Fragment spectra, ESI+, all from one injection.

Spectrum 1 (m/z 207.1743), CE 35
strong (>30%): 69.070 [C5H9+] 73.065 [C4H9O+] 81.070 [C6H9+] 95.086 [C7H11+] 123.117 [C9H15+ (loss of C5H8O)] 149.992 189.164 [C14H21+ (loss of H2O)] 207.175 [C14H23O+ precursor]
medium (5-30%): 55.055 [C4H7+] 67.055 [C5H7+] 84.960 91.055 [C7H7+] 111.118 [C8H15+ (loss of C6H8O)] 133.102 [C10H13+ (loss of C4H10O)] 149.967 149.975 150.009 171.051
ID: Ion formula C14H23O+; adduct and structure open. Estimated probability 0.97. Retention time: 444 s.

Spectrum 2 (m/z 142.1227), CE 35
strong (>30%): 86.061 [C4H8NO+ (loss of C4H8)] 142.123 [C8H16NO+ precursor]
medium (5-30%): 63.935
weak (<5%): 57.070 [C4H9+ (loss of C4H7NO)]
ID: Ion formula C8H16NO+; adduct and structure open. Estimated probability 0.98. Retention time: 493 s.
Chance of each structure for C8H15NO [M+H]+: 2-methylidene-3-(2-methylpropyl)-1,3-oxazolidine, C=C1OCCN1CC(C)C, p=7%; 1-tert-butylpyrrolidin-2-one, CC(C)(C)N1CCCC1=O, p=3%; not listed, p=90%

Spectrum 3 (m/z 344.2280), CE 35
strong (>30%): 86.097 89.060 [C4H9O2+] 133.086 [C6H13O3+] 327.202 [C14H31O8+ (loss of NH3)]
medium (5-30%): 125.056 255.942 326.925
ID: Ion formula C14H34NO8+; adduct and structure open. Likely class: Organooxygen compounds. Estimated probability 1.00. Retention time: 398 s.

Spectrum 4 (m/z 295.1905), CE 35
strong (>30%): 57.070 [C4H9+] 85.029 [C4H5O2+] 101.024 [C4H5O3+] 175.112 [C12H15O+] 193.123 [C12H17O2+] 221.117 [C13H17O3+ (loss of C4H10O)]
medium (5-30%): 58.896 70.980 132.169 171.100 183.933 254.292 274.748 295.191 [C17H27O4+ precursor]
ID: Ion formula C17H27O4+; adduct and structure open. Estimated probability 0.98. Retention time: 578 s.

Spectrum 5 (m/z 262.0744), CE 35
strong (>30%): 59.050 [C3H7O+] 170.082 [C8H12NO3+ (loss of C2H4O2S)]
medium (5-30%): 57.070 [C4H9+] 60.053 71.086 [C5H11+] 84.045 [C4H6NO+] 85.101 [C6H13+] 103.076 [C5H11O2+] 104.079 128.053 [C6H10NS+] 130.033 [C5H8NOS+] 174.059 [C7H12NO2S+ (loss of C3H4O3)] 202.054 [C8H12NO3S+ (loss of C2H4O2)] 216.070 [C9H14NO3S+ (loss of CH2O2)] 262.075 [C10H16NO5S+ precursor]
weak (<5%): 58.995 [C2H3S+] 85.011 [C4H5S+] 236.293
ID: Ion formula C10H16NO5S+; adduct and structure open. Likely class: Carboxylic acids and derivatives. Estimated probability 0.95. Retention time: 463 s.

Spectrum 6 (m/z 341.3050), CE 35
strong (>30%): 57.070 [C4H9+] 71.086 [C5H11+] 341.306 [C21H41O3+ precursor]
medium (5-30%): 57.034 [C3H5O+] 67.055 [C5H7+] 69.070 [C5H9+] 81.070 [C6H9+] 83.086 [C6H11+] 85.102 [C6H13+] 95.086 [C7H11+] 97.102 [C7H13+] 109.102 [C8H13+] 285.280 [C18H37O2+ (loss of C3H4O)]
weak (<5%): 55.055 [C4H7+] 89.060 111.117 [C8H15+] 123.117 [C9H15+] 267.269 [C18H35O+ (loss of C3H6O2)]
ID: Ion formula C21H41O3+; adduct and structure open. Likely class: Glycerolipids. Estimated probability 1.00. Retention time: 663 s.

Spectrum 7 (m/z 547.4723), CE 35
strong (>30%): 547.474 [C35H63O4+ precursor]
medium (5-30%): 55.054 [C4H7+] 67.054 [C5H7+] 69.070 [C5H9+] 81.070 [C6H9+] 83.086 [C6H11+] 95.086 [C7H11+] 97.102 [C7H13+] 121.102 [C9H13+] 123.117 [C9H15+] 135.117 [C10H15+] 237.222 [C16H29O+]
weak (<5%): 57.070 [C4H9+] 71.086 [C5H11+] 107.086 [C8H11+] 125.069 177.218 451.467
ID: Likely formula C35H64O5 ([M+H-H2O]+, ion C35H63O4+). Likely class: Glycerolipids. Estimated probability 0.91. Retention time: 713 s.

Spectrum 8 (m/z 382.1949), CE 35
strong (>30%): 382.197 [C16H29N3NaO6+ precursor]
medium (5-30%): 52.068 69.980 70.066 [C4H8N+] 80.948 89.113 95.133 141.878 149.978 149.996 150.004 [C3H4NO6+] 152.032 [C5H7NNaO3+] 178.191 253.154 [C11H22N2NaO3+] 269.112 [C10H18N2NaO5+] 299.698 337.175 [C15H26N2NaO5+ (loss of CH3NO)]
ID: Likely formula C16H29N3O6 ([M+Na]+, ion C16H29N3NaO6+). Likely class: Carboxylic acids and derivatives. Another ion of the same compound would help confirm this. Estimated probability 0.93. Retention time: 435 s.

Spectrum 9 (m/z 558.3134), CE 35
strong (>30%): 70.065 [C4H8N+] 86.097 [C5H12N+] 217.119 [C9H17N2O4+] 332.148 [C13H22N3O7+]
medium (5-30%): 276.705 342.204 [C16H28N3O5+] 391.814 515.718
ID: Likely formula C25H43N5O9 ([M+H]+, ion C25H44N5O9+). Likely class: Polypeptides. Estimated probability 0.97. Retention time: 407 s.

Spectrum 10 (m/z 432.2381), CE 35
strong (>30%): 105.070 [C8H9+]
medium (5-30%): 69.034 [C4H5O+] 121.065 [C8H9O+] 267.123 [C14H19O5+] 387.181 [C22H27O6+ (loss of C2H7N)]
ID: Ion formula probably C24H34NO6+. Estimated probability 0.85. Retention time: 561 s.

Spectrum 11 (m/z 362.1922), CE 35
strong (>30%): 74.060 [C3H8NO+] 86.097 [C5H12N+] 233.150 [C10H21N2O4+]
medium (5-30%): 65.037 65.052 78.093 84.045 [C4H6NO+] 88.076 [C4H10NO+] 107.967 132.103 [C6H14NO2+] 140.071 [C7H10NO2+] 143.944 185.093 [C8H13N2O3+] 187.145 [C9H19N2O2+] 215.140 [C10H19N2O3+] 283.858
ID: Likely formula C15H27N3O7 ([M+H]+, ion C15H28N3O7+). Likely class: Carboxylic acids and derivatives. Estimated probability 0.97. Retention time: 342 s.

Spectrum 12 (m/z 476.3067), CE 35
strong (>30%): 72.081 73.047 89.060 [C4H9O2+] 133.086 [C6H13O3+] 237.080 359.030 459.282 [C20H43O11+ (loss of NH3)]
medium (5-30%): 63.046 149.045 [C5H9O5+] 167.056 [C5H11O6+] 175.155 223.065 324.986 429.091 466.745 472.237
ID: Ion formula C20H46NO11+; adduct and structure open. Estimated probability 0.90. Retention time: 451 s.

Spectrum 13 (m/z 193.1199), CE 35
strong (>30%): 59.050 [C3H7O+]
medium (5-30%): 57.034 [C3H5O+] 84.960 93.070 [C7H9+] 107.086 [C8H11+ (loss of C4H6O2)] 132.958 135.118 [C10H15+ (loss of C2H2O2)] 137.097 [C9H13O+ (loss of C3H4O)] 147.015 175.148 193.123 [C12H17O2+ precursor]
weak (<5%): 56.942 72.969 81.070 [C6H9+] 119.019 159.004
ID: Ion formula C12H17O2+; adduct and structure open. Estimated probability 0.92. Retention time: 561 s.
Chance of each structure for C12H16O2 [M+H]+: 4-Methyl-2-(1-phenylethyl)-1,3-dioxolane, CC1COC(C(C)c2ccccc2)O1, p=22%; not listed, p=78%

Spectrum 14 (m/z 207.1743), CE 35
strong (>30%): 55.054 [C4H7+] 69.070 [C5H9+] 73.065 [C4H9O+] 81.070 [C6H9+] 137.097 [C9H13O+ (loss of C5H10)] 207.175 [C14H23O+ precursor]
medium (5-30%): 59.049 [C3H7O+] 67.055 [C5H7+] 84.960 93.070 [C7H9+] 109.065 [C7H9O+ (loss of C7H14)] 109.102 [C8H13+ (loss of C6H10O)] 114.087 123.117 [C9H15+ (loss of C5H8O)] 123.983 133.102 [C10H13+ (loss of C4H10O)] 153.957 198.199
ID: Ion formula C14H23O+; adduct and structure open. Estimated probability 0.99. Retention time: 394 s.

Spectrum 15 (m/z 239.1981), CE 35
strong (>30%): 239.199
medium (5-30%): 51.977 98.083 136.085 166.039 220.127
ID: Unknown. Retention time: 671 s.

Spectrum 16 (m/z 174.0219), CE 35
strong (>30%): 86.006 [C3H4NS+ (loss of C3H4O3)]
medium (5-30%): 56.942 58.995 [C2H3S+] 113.964 128.017 [C5H6NOS+ (loss of CH2O2)] 132.012 [C4H6NO2S+ (loss of C2H2O)] 174.023 [C6H8NO3S+ precursor]
ID: Likely formula C6H7NO3S ([M+H]+, ion C6H8NO3S+). Estimated probability 0.76. Retention time: 339 s.
Chance of each structure for C6H7NO3S [M+H]+: CC(=O)C1=NC(C(=O)O)CS1 (in silico), p=21%; 7-oxo-4-thia-1-azabicyclo[3.2.0]heptane-2-carboxylic acid, O=C(O)C1CSC2CC(=O)N21, p=7%; not listed, p=72%

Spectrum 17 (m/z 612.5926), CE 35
strong (>30%): 612.595 [C38H78NO4+ precursor]
medium (5-30%): 283.264 [C18H35O2+] 311.296 [C20H39O2+] 328.323 [C20H42NO2+] 356.353 [C22H46NO2+]
weak (<5%): 57.070 [C4H9+] 70.065 [C4H8N+] 71.086 [C5H11+] 81.070 [C6H9+] 83.086 [C6H11+] 85.101 [C6H13+] 95.086 [C7H11+] 132.102 [C6H14NO2+] 146.118 [C7H16NO2+] 312.327 [C20H42NO+] 313.274 [C19H37O3+] 550.556 577.519
ID: Ion formula probably C38H78NO4+. Estimated probability 0.72. Retention time: 679 s.

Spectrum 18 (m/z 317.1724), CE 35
strong (>30%): 299.163 [C17H24NaO3+ (loss of H2O)] 317.173 [C17H26NaO4+ precursor]
medium (5-30%): 163.046 176.985 303.202
weak (<5%): 145.035
ID: Ion formula C17H26NaO4+; adduct and structure open. Another ion of the same compound would help confirm this. Estimated probability 0.96. Retention time: 573 s.

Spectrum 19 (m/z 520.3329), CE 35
strong (>30%): 89.060 [C4H9O2+] 133.086 [C6H13O3+]
medium (5-30%): 86.097 86.978 105.078 106.060 177.113 [C8H17O4+] 182.076 184.009 [C3H6NO8+] 354.811 448.864 503.308 [C22H47O12+ (loss of NH3)]
ID: Ion formula C22H50NO12+; adduct and structure open. Estimated probability 0.93. Retention time: 461 s.

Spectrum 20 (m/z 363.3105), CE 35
strong (>30%): 57.070 [C4H9+] 71.086 [C5H11+] 89.060
medium (5-30%): 58.065 85.102 [C6H13+] 111.118 [C8H15+] 133.087 136.932 154.942 172.952 177.113 192.957 195.123 [C8H19O5+] 210.969 228.978 363.312 [C20H43O5+ precursor]
weak (<5%): 137.017 319.346
ID: Tentative: 3,6,9,12-Tetraoxatetracosan-1-ol (C20H42O5, [M+H]+), CCCCCCCCCCCCOCCOCCOCCOCCO, or a close isomer. Chain isomers are possible. Retention time: 672 s.

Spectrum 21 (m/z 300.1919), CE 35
strong (>30%): 70.066 [C4H8N+] 229.156 [C11H21N2O3+ (loss of C3H5NO)]
medium (5-30%): 84.960 141.103 [C7H13N2O+] 169.098 [C8H13N2O2+] 173.941 176.941 300.195 [C14H26N3O4+ precursor]
ID: Likely formula C14H25N3O4 ([M+H]+, ion C14H26N3O4+). Estimated probability 0.97. Retention time: 351 s.
Chance of each structure for C14H25N3O4 [M+H]+: Ala-Pro-Ile, CCC(C)C(NC(=O)C1CCCN1C(=O)C(C)N)C(=O)O, p=48%; Ala-Pro-Leu, CC(C)CC(NC(=O)C1CCCN1C(=O)C(C)N)C(=O)O, p=12%; not listed, p=40%

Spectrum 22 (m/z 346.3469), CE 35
strong (>30%): 91.055 [C7H7+] 346.348 [C24H44N+ precursor]
medium (5-30%): 58.065 [C3H8N+] 254.285 [C17H36N+ (loss of C7H8)]
ID: Ion formula C24H44N+; adduct and structure open. Likely class: Benzene and substituted derivatives. Estimated probability 1.00. Retention time: 606 s.

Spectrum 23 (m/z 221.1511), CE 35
strong (>30%): 57.070 [C4H9+] 107.086 [C8H11+] 109.101 [C8H13+] 111.081 [C7H11O+] 119.086 [C9H11+] 121.065 137.097 [C9H13O+ (loss of C3H9NaO)] 165.091 175.148 193.159 221.153 [C12H22NaO2+ precursor]
medium (5-30%): 55.054 [C4H7+] 67.055 [C5H7+] 79.054 [C6H7+] 93.070 [C7H9+] 105.070 [C8H9+] 121.101 [C9H13+] 133.102 [C10H13+ (loss of C2H9NaO2)]
ID: Ion formula C12H22NaO2+; adduct and structure open. Another ion of the same compound would help confirm this. Estimated probability 0.98. Retention time: 597 s.

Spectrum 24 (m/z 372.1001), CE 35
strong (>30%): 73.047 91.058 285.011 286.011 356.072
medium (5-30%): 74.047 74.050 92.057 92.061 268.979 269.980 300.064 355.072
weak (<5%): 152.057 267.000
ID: No confident match or formula. Retention time: 306 s.

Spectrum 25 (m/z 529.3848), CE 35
strong (>30%): 76.040 [C2H6NO2+] 133.061 [C4H9N2O3+] 181.159 [C12H21O+] 238.181 [C14H24NO2+] 529.385 [C28H53N2O7+ precursor]
medium (5-30%): 81.070 [C6H9+] 83.086 [C6H11+] 87.056 [C3H7N2O+] 95.086 [C7H11+] 107.086 [C8H11+] 115.051 [C4H7N2O2+] 121.101 [C9H13+] 163.149 [C12H19+] 199.170 [C12H23O2+] 210.186 [C13H24NO+] 274.202 [C14H28NO4+] 313.213 [C16H29N2O4+] 331.224 [C16H31N2O5+]
ID: Likely formula C28H52N2O7 ([M+H]+, ion C28H53N2O7+). Likely class: Carboxylic acids and derivatives. Estimated probability 0.93. Retention time: 627 s.

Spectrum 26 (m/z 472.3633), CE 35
strong (>30%): 76.040 [C2H6NO2+] 163.149 [C12H19+] 181.159 [C12H21O+] 199.170 [C12H23O2+]
medium (5-30%): 55.055 [C4H7+] 69.070 [C5H9+] 81.070 [C6H9+] 83.086 [C6H11+] 93.070 [C7H9+] 95.086 [C7H11+] 97.065 [C6H9O+] 97.102 [C7H13+] 107.086 [C8H11+] 121.102 [C9H13+] 472.366 [C26H50NO6+ precursor]
weak (<5%): 109.102 [C8H13+] 256.191 [C14H26NO3+] 274.202 [C14H28NO4+]
ID: Ion formula probably C26H50NO6+. Estimated probability 0.61. Retention time: 627 s.

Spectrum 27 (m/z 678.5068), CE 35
strong (>30%): 537.490 [C34H65O4+]
medium (5-30%): 57.070 [C4H9+] 71.086 [C5H11+] 81.070 [C6H9+] 83.086 [C6H11+] 85.101 [C6H13+] 95.086 [C7H11+] 109.102 [C8H13+]
weak (<5%): 67.054 [C5H7+] 549.490 [C35H65O4+]
ID: phosphatidylethanolamine; PE 31:0; C36H72NO8P; [M+H]+. Sum composition; the individual chains are not resolved. Retention time: 626 s.

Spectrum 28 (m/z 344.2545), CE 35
strong (>30%): 72.081 [C4H10N+] 86.097 [C5H12N+] 185.165 [C10H21N2O+]
medium (5-30%): 80.948 104.903 149.998 150.007 199.976 230.851 253.071
ID: Likely formula C17H33N3O4 ([M+H]+, ion C17H34N3O4+). Likely class: Polypeptides. Estimated probability 0.93. Retention time: 465 s.

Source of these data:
Sample origin: Vibrio cholerae
MS platform: Thermo Fusion Orbitrap
Material: bacterial cells
Method: rp pos
Strain: N16961 background
Run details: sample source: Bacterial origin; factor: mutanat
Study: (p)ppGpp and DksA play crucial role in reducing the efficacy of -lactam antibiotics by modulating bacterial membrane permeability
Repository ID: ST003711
